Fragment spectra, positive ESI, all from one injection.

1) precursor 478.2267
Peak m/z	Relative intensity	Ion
85.029	2047	C4H5O2+
87.883	1959
107.050	4648	C7H7O+
115.038	3713	C5H7O3+
133.051	9999	C5H9O4+
145.049	2047	C6H9O4+
149.059	2427	C9H9O2+
149.098	5820
203.074	2076
257.116	1959	C16H17O3+
259.080	2514	C11H15O7+
269.103	1988	C13H17O6+
275.124	1988
295.104	4182	C11H19O9+
296.105	2749
343.176	2076	C17H27O7+
365.935	1988
475.970	2047
Annotation: Composition C21H36NO11+; not identified further. Eluted at 158 s.

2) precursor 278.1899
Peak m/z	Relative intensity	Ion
91.055	762	C7H7+
93.073	180
105.071	862	C8H9+
117.070	795	C9H9+
155.082	251
157.099	177
178.078	318
179.087	370	C14H11+ (C6H13N lost)
191.084	740	C15H11+ (C5H13N lost)
192.061	180
192.090	389
203.087	285
204.093	398
205.099	420
218.107	613
233.133	1859	C18H17+ (C2H7N lost)
234.138	365
278.191	9999	C20H24N+ (precursor)
Annotation: Composition C20H24N+; not identified further. Eluted at 253 s.

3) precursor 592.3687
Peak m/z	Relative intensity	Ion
125.096	3776	C8H13O+
171.099	2527
171.123	2389
189.112	4111	C9H17O4+
227.130	3916
245.145	1750
369.223	3667
387.237	7138	C20H35O7+
388.244	2639
397.220	2944
399.235	2805	C21H35O7+
415.230	3637	C21H35O8+
531.049	1777
539.315	4443
557.328	9999	C29H49O10+ (H2O + NH3 lost)
558.328	5053	C28H48NO10+ (CH6O lost)
575.343	2639	C29H51O11+ (NH3 lost)
576.355	3083
Annotation: Composition C29H54NO11+; not identified further. Another ion of the same compound would help confirm this. Eluted at 318 s.

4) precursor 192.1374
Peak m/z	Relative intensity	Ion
80.948	234
91.055	857	C7H7+
94.033	844
97.105	714
115.111	883	C7H15O+ (C5H3N lost)
119.048	2754	C8H7O+ (C4H11N lost)
120.053	532
133.067	597
150.895	753
192.138	9999	C12H18NO+ (precursor)
Annotation: Composition C12H18NO+; not identified further. Eluted at 260 s.

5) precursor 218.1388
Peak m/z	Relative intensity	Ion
82.026	1813
87.043	1593	C4H7O2+
99.044	2225	C5H7O2+
119.084	1346	C9H11+ (CH9NO4 lost)
125.084	1758
127.071	1044
144.078	961
165.092	2802	C10H13O2+ (2 H2O + NH3 lost)
182.091	989
183.102	9999	C10H15O3+ (H2O + NH3 lost)
184.104	2693
185.102	1373
201.109	934
201.139	1456
204.931	906
218.140	1731	C10H20NO4+ (precursor)
Annotation: Ion C10H20NO4+, likely [M+NH4]+ of C10H16O4; structure open. Eluted at 126 s.
Possible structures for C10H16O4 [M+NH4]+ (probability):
  6,9-dioxo-decanoic acid, CC(=O)CCC(=O)CCCCC(=O)O (31%)
  2-[1-(carboxymethyl)cyclohexyl]acetic acid, O=C(O)CC1(CC(=O)O)CCCCC1 (5%)
  something else (64%)

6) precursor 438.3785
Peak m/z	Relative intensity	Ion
89.060	1450
127.147	555	C9H19+
133.087	1914
134.091	373
177.111	1349
195.127	377
221.142	407
239.148	1853	C10H23O6+
271.262	703
377.323	414	C21H45O5+ (C2H7NO lost)
421.352	9999	C23H49O6+ (NH3 lost)
422.354	3791
423.358	582
438.377	2345	C23H52NO6+ (precursor)
Annotation: Ion C23H52NO6+, likely [M+NH4]+ of C23H48O6; structure open. Eluted at 434 s.
Possible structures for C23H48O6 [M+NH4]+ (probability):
  2-[2-[2-[2-(2-tridecoxyethoxy)ethoxy]ethoxy]ethoxy]ethanol, CCCCCCCCCCCCCOCCOCCOCCOCCOCCO (37%)
  CCCCCCCCCCC(C)COCCOCCOCCOCCOCCO (in silico) (3%)
  something else (60%)

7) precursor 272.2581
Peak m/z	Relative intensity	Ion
90.113	1126
95.098	927
97.105	944
107.087	1291
108.091	1126
121.101	927	C9H13+
154.161	1059
172.925	1241
183.182	1092
219.218	944
224.235	1539	C15H30N+ (CH4O2 lost)
236.246	994
236.257	1291
254.246	9999	C16H32NO+ (H2O lost)
255.145	911
255.222	1043
255.248	1506
272.255	1622	C16H34NO2+ (precursor)
Annotation: Composition C16H34NO2+; not identified further. Eluted at 304 s.

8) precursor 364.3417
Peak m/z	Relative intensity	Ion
85.865	405
89.061	1529
90.977	423
99.121	369
107.070	428	C4H11O3+
113.134	774
127.147	524	C9H19+
133.087	2785
145.825	452
151.097	4731	C6H15O4+
152.098	554
183.044	357
197.229	559
209.165	345
232.261	405
314.393	417
347.317	9999	C20H43O4+ (NH3 lost)
348.315	2297
Annotation: Ion C20H46NO4+, likely [M+NH4]+ of C20H42O4; structure open. Likely class: Organooxygen compounds. Eluted at 458 s.
Possible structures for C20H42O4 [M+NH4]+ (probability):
  2-[2-(2-tetradecoxyethoxy)ethoxy]ethanol, CCCCCCCCCCCCCCOCCOCCOCCO (47%)
  something else (53%)

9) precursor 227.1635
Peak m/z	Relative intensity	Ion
109.100	9008	C8H13+
111.080	1059	C7H11O+
123.045	1261	C7H7O2+
127.078	1949
127.113	5746	C8H15O+
128.120	2101
139.037	1210
139.118	1244
149.096	1815	C10H13O+ (C3H10O2 lost)
151.110	1126	C10H15O+ (C3H8O2 lost)
169.127	1311
173.130	1109
191.142	2773	C13H19O+ (2 H2O lost)
192.158	1092
194.988	1075
209.154	9999	C13H21O2+ (H2O lost)
209.191	1142
227.164	3176	C13H23O3+ (precursor)
Annotation: Composition C13H23O3+; not identified further. Eluted at 184 s.

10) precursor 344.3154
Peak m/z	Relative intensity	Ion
109.100	404	C8H13+
242.244	561
245.867	392
261.269	422
278.286	1617	C19H36N+ (CH6O3 lost)
288.261	579
290.285	428	C20H36N+ (3 H2O lost)
292.272	501
303.079	453
306.280	1062
308.294	9999	C20H38NO+ (2 H2O lost)
309.298	2993
310.302	555
311.204	404
325.201	676
326.304	2734	C20H40NO2+ (H2O lost)
327.314	513
344.316	3776	C20H42NO3+ (precursor)
Annotation: Ion C20H42NO3+, likely [M+H]+ of C20H41NO3; structure open. Eluted at 332 s.

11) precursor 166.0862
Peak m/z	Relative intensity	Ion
84.963	1311
99.050	364
103.054	1820	C8H7+ (CH5NO2 lost)
113.079	1359
117.959	995
120.080	9999	C8H10N+ (CH2O2 lost)
120.114	1699
121.086	1601
121.971	316
131.027	1675
131.050	1238	C9H7O+ (H2O + NH3 lost)
131.928	922
137.059	655	C8H9O2+ (CH3N lost)
137.990	995
142.970	801
162.011	1092
166.087	5825	C9H12NO2+ (precursor)
Annotation: Ion C9H12NO2+, likely [M+H]+ of C9H11NO2; structure open. Eluted at 46 s.
Possible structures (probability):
  Cinnamic acid, O=C(O)C=Cc1ccccc1 as [M+NH4]+ (15%)
  Phenylalanine, NC(Cc1ccccc1)C(=O)O as [M+H]+ (5%)
  something else (80%)

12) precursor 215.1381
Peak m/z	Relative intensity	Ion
91.055	3222	C7H7+
109.100	6445	C8H13+
119.084	2834	C9H11+ (CH8N2O3 lost)
123.116	2778	C9H15+ (CH4N2O3 lost)
125.096	2500	C8H13O+ (C2H6N2O2 lost)
133.924	2500
137.091	2778	C4H13N2O3+ (C6H6 lost)
139.075	2167	C8H11O2+ (C2H8N2O lost)
151.113	2333
154.123	7001	C9H16NO+ (CH3NO2 lost)
155.122	3833
171.956	2278
172.133	5610	C9H18NO2+ (HNCO lost)
173.134	4887
174.109	2666
197.128	9999	C10H17N2O2+ (H2O lost)
200.975	2722
215.138	3667	C10H19N2O3+ (precursor)
Annotation: Ion C10H19N2O3+, likely [M+H]+ of C10H18N2O3; structure open. Eluted at 160 s.
Possible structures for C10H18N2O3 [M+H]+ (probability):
  Dethiobiotin, CC1NC(=O)NC1CCCCCC(=O)O (43%)
  something else (57%)

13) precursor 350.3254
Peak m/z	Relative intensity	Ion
89.060	2171
90.064	368
91.068	418
113.131	664	C8H17+
121.132	346
133.087	1472
141.163	375
151.097	7084	C6H15O4+
152.100	823
183.205	353
194.096	346
266.880	411
271.263	829	C17H35O2+ (C2H9NO2 lost)
271.315	491
272.272	353
333.299	9999	C19H41O4+ (NH3 lost)
334.302	2871
350.324	433	C19H44NO4+ (precursor)
Annotation: Ion C19H44NO4+, likely [M+NH4]+ of C19H40O4; structure open. Eluted at 436 s.
Possible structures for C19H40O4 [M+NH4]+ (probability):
  2-[2-(2-tridecoxyethoxy)ethoxy]ethanol, CCCCCCCCCCCCCOCCOCCOCCO (50%)
  something else (50%)

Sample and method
Sample origin: Homo sapiens
Acquired on: maXis
Time: week 5.5
Clinical group: healthy
Material: skin swab, Foot
Treatment: common beauty products applied
Method: C18 positive ESI, maXis Q-TOF
Study: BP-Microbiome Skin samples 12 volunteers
